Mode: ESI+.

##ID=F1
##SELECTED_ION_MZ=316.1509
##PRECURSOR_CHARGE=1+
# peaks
86.0966|100.0 <C5H12N+>;185.0558|48.1 <C7H9N2O4+>;149.0600|38.9 <C9H9O2+>;116.0707|37.4 <C5H10NO2+>;85.0286|19.8 <C4H5O2+>
132.1021|17.7 <C6H14NO2+>;173.1287|16.6 <C8H17N2O2+>;143.0453|16.2 <C5H7N2O3+>;150.0633|9.7;70.0655|9.1 <C4H8N+>
105.0336|8.3 <C7H5O+>;115.0502|7.0 <C4H7N2O2+>;137.0598|6.4 <C8H9O2+>;155.0704|6.3 <C8H11O3+>;87.0999|5.9
163.0391|4.4 <C9H7O3+>;186.0591|4.0;299.1024|3.7;60.0813|3.3;81.0701|3.2
81.0337|3.1;85.0398|3.1
Call: Tentative composition C13H22N3O6+. Elutes at 93 s.

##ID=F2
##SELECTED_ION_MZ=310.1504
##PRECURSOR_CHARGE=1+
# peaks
86.0966|100.0 <C5H12N+>;264.1445|43.4 <C11H22NO6+ loss of CH2O2>;178.0713|26.2 <C6H12NO5+>;132.1021|18.1 <C6H14NO2+>;84.0810|13.6 <C5H10N+>
81.0337|11.4 <C5H5O+>;246.1342|9.8 <C11H20NO5+ loss of CH2O2 + H2O>;310.1508|8.7 <C12H24NO8+ precursor>;291.1709|7.3;292.1393|7.0 <C12H22NO7+ loss of H2O>
70.0655|6.9 <C4H8N+>;186.1278|6.8;130.0865|6.2 <C6H12NO2+>;265.1481|5.2;120.0810|4.9 <C8H10N+>
124.0395|4.8 <C6H6NO2+>;99.0443|4.7 <C5H7O2+>;266.1137|4.6;126.0552|3.8;115.0391|3.7
133.0496|3.6;87.1001|3.5
Call: C12H24NO8+; most likely C12H23NO8 as [M+H]+. No structure assigned. Class: Carboxylic acids and derivatives. Elutes at 81 s.
Chance of each structure for C12H23NO8 [M+H]+: CCC(C)C(NC(=O)C(O)C(O)C(O)C(O)CO)C(=O)O (in silico) 0.16 | CC(C)CC(NC(=O)C(O)C(O)C(O)C(O)CO)C(=O)O 0.12 | other 0.72

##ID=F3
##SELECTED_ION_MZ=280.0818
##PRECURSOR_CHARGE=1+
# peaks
202.0498|100.0 <C11H8NO3+ loss of C2H6O3>;162.0552|74.2 <C9H8NO2+>;262.0713|72.8 <C13H12NO5+ loss of H2O>;174.0552|67.5 <C10H8NO2+>;220.0607|64.4 <C11H10NO4+ loss of C2H4O2>
149.0237|43.7 <C8H5O3+>;244.0608|38.2 <C13H10NO4+ loss of 2 H2O>;216.0660|34.5 <C12H10NO3+ loss of CH2O2 + H2O>;86.0965|29.4;72.0811|27.7
188.0344|25.7 <C10H6NO3+ loss of C3H8O3>;218.0813|25.7 <C12H12NO3+ loss of CH2O3>;70.0655|24.1 <C4H8N+>;176.0708|23.4 <C10H10NO2+>;85.0286|18.9 <C4H5O2+>
149.0744|18.1;109.1013|17.7;84.0810|17.6 <C5H10N+>;188.0707|16.9 <C11H10NO2+ loss of C2H4O4>;177.0549|16.5 <C10H9O3+>
192.0656|15.3 <C10H10NO3+ loss of C3H4O3>;217.0975|14.4
Call: C13H14NO6+; most likely C13H13NO6 as [M+H]+. No structure assigned. Elutes at 98 s.

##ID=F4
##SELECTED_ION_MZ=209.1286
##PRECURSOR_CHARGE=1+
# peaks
149.0600|100.0 <C9H9O2+ loss of C2H8N2>;125.0711|60.9 <C6H9N2O+ loss of C5H8O>;209.1286|59.1 <C11H17N2O2+ precursor>;105.0337|42.8 <C7H5O+>;96.0445|42.3 <C5H6NO+>
162.0552|23.6;163.0754|14.6 <C10H11O2+ loss of CH6N2>;191.0704|9.5;127.0756|9.0;81.0701|8.8 <C6H9+>
163.0586|7.2;145.0860|7.1;109.0649|6.6 <C7H9O+>;153.0660|6.3 <C7H9N2O2+ loss of C4H8>;87.0442|6.2 <C4H7O2+>
173.0809|6.0;192.1021|5.7 <C11H14NO2+ loss of NH3>;121.0649|5.3 <C8H9O+ loss of C3H8N2O>;70.0655|5.1 <C4H8N+>;95.0492|5.0 <C6H7O+>
123.0443|4.7 <C7H7O2+ loss of C4H10N2>;149.0965|4.6 <C10H13O+ loss of CH4N2O>
Call: The ion is C11H17N2O2+. Elutes at 82 s.

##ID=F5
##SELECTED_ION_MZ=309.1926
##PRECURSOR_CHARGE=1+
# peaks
309.1924|100.0 <C15H25N4O3+ precursor>;250.1441|40.8 <C14H20NO3+ loss of CH5N3>;114.1028|28.3 <C5H12N3+>;292.1658|23.9 <C15H22N3O3+ loss of NH3>;137.0599|21.6 <C8H9O2+>
86.0602|20.6 <C4H8NO+>;72.0811|17.6 <C4H10N+>;249.1600|17.0 <C14H21N2O2+ loss of CH4N2O>;115.0867|16.7 <C5H11N2O+>;179.0704|11.3 <C10H11O3+>
251.1473|7.7;293.1695|5.0;267.1706|2.9 <C14H23N2O3+ loss of CH2N2>;97.0761|2.7 <C5H9N2+>;98.0602|2.3 <C5H8NO+>
156.1133|2.0 <C7H14N3O+>;138.0630|2.0;70.0654|1.8 <C4H8N+>;84.0809|1.8 <C5H10N+>;129.1024|1.5
264.0900|1.4;120.0809|1.3
Call: C15H25N4O3+; most likely C15H24N4O3 as [M+H]+. No structure assigned. Elutes at 97 s.
Chance of each structure for C15H24N4O3 [M+H]+: COc1cc(CCC(=O)NCCCCNC(=N)N)ccc1O (in silico) 0.13 | COc1ccc(CCC(=O)NCCCCNC(=N)N)cc1O (in silico) 0.07 | other 0.80

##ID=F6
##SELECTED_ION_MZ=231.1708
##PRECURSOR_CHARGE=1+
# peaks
86.0966|100.0 <C5H12N+>;118.0864|71.2 <C5H12NO2+>;231.1707|28.1 <C11H23N2O3+ precursor>;196.1335|24.1 <C11H18NO2+ loss of H2O + NH3>;101.0598|21.8 <C5H9O2+>
100.0758|17.9 <C5H10NO+>;72.0812|17.0 <C4H10N+>;148.0606|15.4;130.0502|14.9 <C5H8NO3+>;57.0704|13.9 <C4H9+>
214.1440|10.9 <C11H20NO3+ loss of NH3>;155.0705|8.4;84.0447|7.3 <C4H6NO+>;215.0917|6.5;137.0600|6.1
213.1599|5.6 <C11H21N2O2+ loss of H2O>;74.0604|5.0 <C3H8NO+>;151.0755|4.9;87.0999|4.3;102.0550|4.0
169.0860|3.8;197.1368|3.2
Call: C11H23N2O3+; most likely C11H22N2O3 as [M+H]+. No structure assigned. Class: Carboxylic acids and derivatives. Elutes at 92 s.

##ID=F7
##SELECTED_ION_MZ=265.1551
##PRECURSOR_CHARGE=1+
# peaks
120.0810|100.0 <C8H10N+ phenylalanine immonium>;130.0865|12.4;121.0843|9.2;265.1546|6.5 <C14H21N2O3+ precursor>;72.0812|4.1 <C4H10N+ valine immonium>
84.0810|4.1;112.0759|3.7;219.1496|2.8 <C13H19N2O+ loss of CH2O2>;118.0864|2.3 <C5H12NO2+>;122.0715|2.2
239.0228|1.8;222.0990|1.5;166.0475|1.3;213.1405|1.3;165.0647|1.1
221.0124|1.1
Call: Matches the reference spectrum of Phenylalanylvaline. Formula C14H20N2O3, ion [M+H]+, structure CC(C)C(NC(=O)C(N)Cc1ccccc1)C(=O)O. Compound class: Organic acids and derivatives > Carboxylic acids and derivatives. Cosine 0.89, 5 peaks. Elutes at 90 s.

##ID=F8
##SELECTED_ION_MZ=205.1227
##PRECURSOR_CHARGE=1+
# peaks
121.0649|100.0 <C8H9O+ loss of C5H8O>;93.0700|41.7 <C7H9+>;205.1226|12.9 <C13H17O2+ precursor>;70.0655|9.6;122.0683|9.3
91.0543|4.9 <C7H7+>;159.1171|3.9;146.0602|3.7;188.0708|3.6;94.0733|2.4
95.0492|1.8;67.0547|1.7;100.0758|1.7;133.0320|1.4;109.0648|1.4
102.0552|1.4;110.0602|1.3;123.0806|1.3;107.0856|1.2;130.0502|1.2
147.0806|1.2;178.0501|1.2
Call: The ion is C13H17O2+. Elutes at 96 s.

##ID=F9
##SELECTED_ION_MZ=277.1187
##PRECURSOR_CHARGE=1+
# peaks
186.0915|100.0 <C12H12NO+ loss of C2H5NO3>;188.0708|90.0 <C11H10NO2+ loss of C3H7NO2>;146.0602|50.5 <C9H8NO+>;277.1183|36.2 <C14H17N2O4+ precursor>;241.0976|31.1 <C14H13N2O2+ loss of 2 H2O>
111.0442|28.6 <C6H7O2+>;168.0810|28.5 <C12H10N+>;74.0603|25.8 <C3H8NO+>;86.0966|21.7 <C5H12N+>;195.0924|20.1 <C13H11N2+ loss of CH6O4>
242.0818|19.8 <C14H12NO3+ loss of H2O + NH3>;162.0549|18.0 <C9H8NO2+>;188.0344|17.3 <C10H6NO3+ loss of C4H11NO>;161.0963|14.8 <C11H13O+>;144.0810|14.8 <C10H10N+>
84.0445|14.1 <C4H6NO+>;149.0234|12.9 <C8H5O3+>;172.0760|12.8 <C11H10NO+>;130.0653|11.9 <C9H8N+>;231.1136|10.9 <C13H15N2O2+ loss of CH2O2>
259.1086|10.7 <C14H15N2O3+ loss of H2O>;158.0967|10.3 <C11H12N+>
Call: C14H17N2O4+; most likely C14H16N2O4 as [M+H]+. No structure assigned. Elutes at 91 s.

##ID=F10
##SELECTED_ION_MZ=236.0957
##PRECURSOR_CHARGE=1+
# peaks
152.0708|100.0 <C8H10NO2+ loss of CH8O2S>;75.0266|89.5 <C3H7S+>;208.0606|23.3;153.0742|9.5;218.0847|9.0 <C9H16NO3S+ loss of H2O>
120.0810|8.5 <C8H10N+>;200.0740|8.3 <C9H14NO2S+ loss of 2 H2O>;109.0286|8.2 <C6H5O2+>;236.0947|7.2 <C9H18NO4S+ precursor>;213.0069|7.2
168.0519|5.1;170.0812|5.0 <C8H12NO3+ loss of CH6OS>;127.0393|4.5 <C6H7O3+>;86.0966|4.1 <C5H12N+>;99.0805|4.1 <C6H11O+>
173.1175|4.0;162.0552|3.7;190.1226|3.6;209.0642|3.6;92.0530|3.5
118.0322|3.4;163.0393|3.3
Call: C9H18NO4S+; most likely C9H17NO4S as [M+H]+. No structure assigned. Elutes at 89 s.
Chance of each structure for C9H17NO4S [M+H]+: CSCCNC(=O)CC(C)(O)CC(=O)O (in silico) 0.12 | other 0.88

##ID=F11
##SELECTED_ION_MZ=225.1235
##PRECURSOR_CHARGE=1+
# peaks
161.1076|100.0 <C10H13N2+ loss of CH2O2 + H2O>;134.0966|91.9 <C9H12N+ loss of C2H5NO3>;209.1287|63.8;125.0712|48.3 <C6H9N2O+>;197.1287|20.5 <C10H17N2O2+ loss of CO>
149.0599|18.5 <C9H9O2+ loss of C2H8N2O>;151.0505|15.9 <C7H7N2O2+ loss of C4H10O>;84.0810|15.7 <C5H10N+>;165.0548|14.6 <C9H9O3+ loss of C2H8N2>;225.1235|13.8 <C11H17N2O3+ precursor>
93.0701|13.3 <C7H9+>;162.1108|11.3;163.0757|11.0 <C10H11O2+ loss of CH6N2O>;121.0650|9.5 <C8H9O+>;153.0658|8.1 <C7H9N2O2+ loss of C4H8O>
191.0705|7.7;135.0999|7.5;179.1182|7.3 <C10H15N2O+ loss of CH2O2>;130.0864|7.3 <C6H12NO2+ loss of C5H5NO>;79.0545|6.1 <C6H7+>
207.1130|4.5 <C11H15N2O2+ loss of H2O>;58.0656|4.2 <C3H8N+>
Call: The ion is C11H17N2O3+. Elutes at 82 s.

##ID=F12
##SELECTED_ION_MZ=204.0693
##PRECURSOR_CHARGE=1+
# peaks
186.0585|100.0 <C8H12NO2S+ loss of H2O>;152.0708|20.8 <C8H10NO2+ loss of H4OS>;168.0479|17.3 <C8H10NOS+ loss of 2 H2O>;144.0480|17.3 <C6H10NOS+ loss of C2H4O2>;126.0551|12.5 <C6H8NO2+ loss of C2H6OS>
204.0693|9.6 <C8H14NO3S+ precursor>;187.0620|9.5;188.0710|9.1;146.0602|7.6;109.0286|6.6 <C6H5O2+ loss of C2H9NOS>
104.0166|6.3 <C3H6NOS+>;99.0442|4.8 <C5H7O2+>;84.0445|4.8 <C4H6NO+>;61.0111|4.7 <C2H5S+>;81.0702|3.5
109.0649|3.5;127.0392|3.4;169.0859|3.3;109.1014|2.9;108.0445|2.8
158.0638|2.8;140.0530|2.6
Call: The ion is C8H14NO3S+. Elutes at 85 s.

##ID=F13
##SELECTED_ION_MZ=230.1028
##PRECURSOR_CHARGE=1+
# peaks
86.0966|100.0 <C5H12N+>;116.0707|78.9 <C5H10NO2+>;121.0649|54.4 <C8H9O+>;70.0655|47.9 <C4H8N+>;72.0812|38.3 <C4H10N+>
184.0970|36.8 <C9H14NO3+ loss of CH2O2>;137.0599|29.1 <C8H9O2+ loss of C2H7NO3>;109.0649|25.3 <C7H9O+>;212.0921|23.6 <C10H14NO4+ loss of H2O>;166.0866|19.5 <C9H12NO2+ loss of CH2O2 + H2O>
81.0701|17.1 <C6H9+>;130.0864|16.9 <C6H12NO2+>;110.0601|16.2 <C6H8NO+>;127.0755|16.2 <C7H11O2+>;144.0480|15.6
155.0704|13.8 <C8H11O3+ loss of C2H5NO2>;76.0396|12.7 <C2H6NO2+>;142.0863|9.8 <C7H12NO2+ loss of C3H4O3>;162.0587|9.4;151.0756|9.4 <C9H11O2+ loss of CH5NO3>
118.0863|8.7 <C5H12NO2+>;93.0699|8.6 <C7H9+>
Call: C10H16NO5+; most likely C10H15NO5 as [M+H]+. No structure assigned. Class: Carboxylic acids and derivatives. Elutes at 82 s.

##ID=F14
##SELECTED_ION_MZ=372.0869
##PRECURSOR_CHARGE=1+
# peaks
188.0708|100.0 <C11H10NO2+>;205.0975|58.4 <C11H13N2O2+>;292.1296|55.1 <C14H18N3O4+ loss of SO3>;86.0966|22.1 <C5H12N+>;60.0449|21.5 <C2H6NO+>
164.0708|20.0 <C9H10NO2+>;130.0501|15.7 <C5H8NO3+>;147.0765|15.7 <C5H11N2O3+>;70.0655|14.6 <C4H8N+>;246.1244|13.1 <C13H16N3O2+>
162.0553|12.5 <C9H8NO2+>;163.0585|11.7 <C10H11S+>;116.0708|10.0 <C5H10NO2+>;115.0504|9.1 <C4H7N2O2+>;146.0602|8.9 <C9H8NO+>
84.0809|8.9 <C5H10N+>;293.1331|8.6;206.1006|8.4;132.0810|7.9 <C9H10N+>;189.0741|7.7
159.0919|7.7 <C10H11N2+>;84.0447|7.5 <C4H6NO+>
Call: C14H18N3O7S+; most likely C14H17N3O7S as [M+H]+. No structure assigned. Class: Carboxylic acids and derivatives. Elutes at 88 s.
Chance of each structure for C14H17N3O7S [M+H]+: NC(COS(=O)(=O)O)C(=O)NC(Cc1c[nH]c2ccccc12)C(=O)O (in silico) 0.21 | other 0.79

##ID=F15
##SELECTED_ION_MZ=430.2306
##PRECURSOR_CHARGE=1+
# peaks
229.1549|100.0 <C11H21N2O3+>;70.0655|96.4 <C4H8N+>;86.0965|29.3 <C5H12N+>;202.0825|19.5 <C7H12N3O4+>;60.0449|12.4 <C2H6NO+>
230.1584|12.4;157.0610|10.4 <C6H9N2O3+>;116.0707|9.9 <C5H10NO2+>;185.0558|8.4 <C7H9N2O4+>;72.0811|8.2 <C4H10N+>
84.0809|6.2 <C5H10N+>;115.0503|5.5 <C4H7N2O2+>;201.1232|4.8 <C9H17N2O3+>;203.1026|4.4 <C8H15N2O4+>;217.1183|4.4 <C9H17N2O4+>
183.1492|4.3 <C10H19N2O+>;143.1182|4.1 <C7H15N2O+>;228.1345|3.8;129.1023|3.6;110.0715|3.3
147.1128|3.3;84.0446|3.1
Call: C18H32N5O7+; most likely C18H31N5O7 as [M+H]+. No structure assigned. Elutes at 98 s.

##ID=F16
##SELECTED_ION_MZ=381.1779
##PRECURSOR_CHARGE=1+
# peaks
166.0865|100.0 <C9H12NO2+>;198.0875|64.7 <C8H12N3O3+>;237.1236|63.4 <C12H17N2O3+>;120.0810|59.5 <C8H10N+>;110.0714|32.0 <C5H8N3+>
121.0651|29.2 <C8H9O+>;153.0660|27.7 <C7H9N2O2+>;223.1562|23.9 <C11H19N4O+>;127.0503|20.2 <C5H7N2O2+>;145.0610|17.5 <C5H9N2O3+>
70.0655|16.7 <C4H8N+>;72.0811|14.8 <C4H10N+>;99.0554|14.7 <C4H7N2O+>;86.0966|13.1 <C5H12N+>;84.0810|13.0 <C5H10N+>
167.0897|13.0;251.1504|12.7 <C12H19N4O2+>;191.1181|12.2 <C11H15N2O+>;194.0815|11.7 <C10H12NO3+>;238.1275|10.8
262.1082|9.9 <C14H16NO4+>;117.0660|8.9 <C4H9N2O2+>
Call: C17H25N4O6+; most likely C17H24N4O6 as [M+H]+. No structure assigned. Class: Polypeptides. Elutes at 90 s.
Chance of each structure for C17H24N4O6 [M+H]+: CC(NC(=O)C(CO)NC(=O)CN)C(=O)NC(Cc1ccccc1)C(=O)O (in silico) 0.22 | other 0.78

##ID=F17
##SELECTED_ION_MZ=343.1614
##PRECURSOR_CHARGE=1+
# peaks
195.0402|100.0 <C8H7N2O4+>;86.0966|95.7 <C5H12N+>;163.0755|85.3 <C10H11O2+>;212.0668|73.2 <C8H10N3O4+>;105.0336|60.4 <C7H5O+>
70.0655|37.1 <C4H8N+>;132.1021|21.0 <C6H14NO2+>;185.0921|19.6 <C8H13N2O3+>;116.0708|15.1 <C5H10NO2+>;200.1395|13.5 <C9H18N3O2+>
164.0788|13.0;188.0708|12.5 <C11H10NO2+>;297.1565|9.8 <C13H21N4O4+ loss of CH2O2>;286.0859|9.5;98.0238|9.2 <C4H4NO2+>
125.0349|8.8 <C5H5N2O2+>;262.1190|8.4 <C13H16N3O3+ loss of CH7NO3>;196.0439|8.3;229.1552|7.5 <C11H21N2O3+>;132.0809|7.0 <C9H10N+>
205.0974|6.4 <C11H13N2O2+>;139.0630|6.4
Call: C14H23N4O6+; most likely C14H22N4O6 as [M+H]+. No structure assigned. Elutes at 92 s.

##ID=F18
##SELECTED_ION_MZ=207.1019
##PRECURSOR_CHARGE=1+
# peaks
147.0806|100.0 <C10H11O+ loss of C2H4O2>;119.0857|63.4 <C9H11+ loss of C3H4O3>;162.0551|42.3;143.0858|36.3 <C11H11+ loss of CH2O2 + H2O>;105.0701|33.1 <C8H9+>
129.0700|31.6 <C10H9+ loss of C2H6O3>;91.0544|23.0 <C7H7+>;62.9822|19.8;207.1018|18.8 <C12H15O3+ precursor>;189.0913|15.8 <C12H13O2+ loss of H2O>
161.0963|15.7 <C11H13O+ loss of CH2O2>;67.0546|14.8 <C5H7+>;148.0841|14.5;118.0651|13.5;87.0443|11.6 <C4H7O2+>
133.1012|10.0;165.0913|9.5 <C10H13O2+ loss of C2H2O>;163.0345|8.4;171.0807|7.8 <C12H11O+ loss of 2 H2O>;120.0891|7.8
161.0551|7.2;146.0602|7.1
Call: The ion is C12H15O3+. Elutes at 88 s.
Chance of each structure for C12H14O3 [M+H]+: CC(=O)C=CC=CC=CC1CCC(=O)O1 (in silico) 0.06 | 1,5,5a,6,7,8a,9,9a-octahydroazuleno[6,7-b]furan-2,8-dione, O=C1CC2CC3C(=O)CCC3CC=C2O1 0.06 | other 0.88

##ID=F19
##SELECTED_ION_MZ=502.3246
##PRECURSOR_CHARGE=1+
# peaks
86.0966|100.0 <C5H12N+>;147.1132|57.8 <C6H15N2O2+>;260.1969|57.7 <C12H26N3O3+>;215.1392|55.2 <C10H19N2O3+>;243.1343|47.8 <C11H19N2O4+>
129.1025|42.0 <C6H13N2O+>;84.0810|41.7 <C5H10N+>;130.0865|30.2 <C6H12NO2+>;70.0655|27.6 <C4H8N+>;502.3236|23.8 <C23H44N5O7+ precursor>
102.0551|18.4 <C4H8NO2+>;244.1384|8.6;72.0811|8.0 <C4H10N+>;471.8560|8.0;87.1002|7.9
494.7839|7.8;259.1287|7.6 <C11H19N2O5+>;138.0553|7.6 <C7H8NO2+>;130.1056|7.5;254.0273|7.4
263.1260|7.3;376.0971|7.3
Call: C23H44N5O7+; most likely C23H43N5O7 as [M+H]+. No structure assigned. Class: Polypeptides. Elutes at 94 s.

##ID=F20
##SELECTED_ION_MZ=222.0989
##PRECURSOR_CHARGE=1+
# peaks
165.0648|100.0 <C6H7N5O+•>;222.0989|46.0 <C9H12N5O2+ precursor>;107.0493|25.1;58.0657|21.6 <C3H8N+>;119.0493|19.7
178.1229|17.0;104.0530|17.0;174.0762|16.6;128.0708|14.4 <C6H10NO2+ loss of C3H2N4>;76.0396|11.0 <C2H6NO2+>
56.0501|10.7 <C3H6N+>;166.0738|8.0;176.0742|7.0;93.0701|6.9;121.0650|6.5
91.0543|5.9;163.1119|5.9;61.0111|5.7;101.0599|5.4 <C5H9O2+>;135.0442|5.3
162.0556|4.8;107.0856|4.7
Call: C9H12N5O2+; most likely C9H11N5O2 as [M+H]+. No structure assigned. Class: Pteridines and derivatives. Elutes at 88 s.
Chance of each structure: Isosepiapterin, CCC(=O)C1=Nc2c([nH]c(N)nc2=O)NC1 as [M+H]+ 0.30 | Dihydrobiopterin, CC(O)C(O)C1=Nc2c([nH]c(N)nc2=O)NC1 as [M+H-H2O]+ 0.15 | other 0.55

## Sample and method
Organism: Mus musculus
Instrument: Q Exactive
Study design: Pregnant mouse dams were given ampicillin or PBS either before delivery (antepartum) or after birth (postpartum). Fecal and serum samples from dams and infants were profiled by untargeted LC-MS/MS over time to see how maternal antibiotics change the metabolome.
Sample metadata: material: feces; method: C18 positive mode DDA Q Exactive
Data set: Maternal Infant Mouse Antibiotics
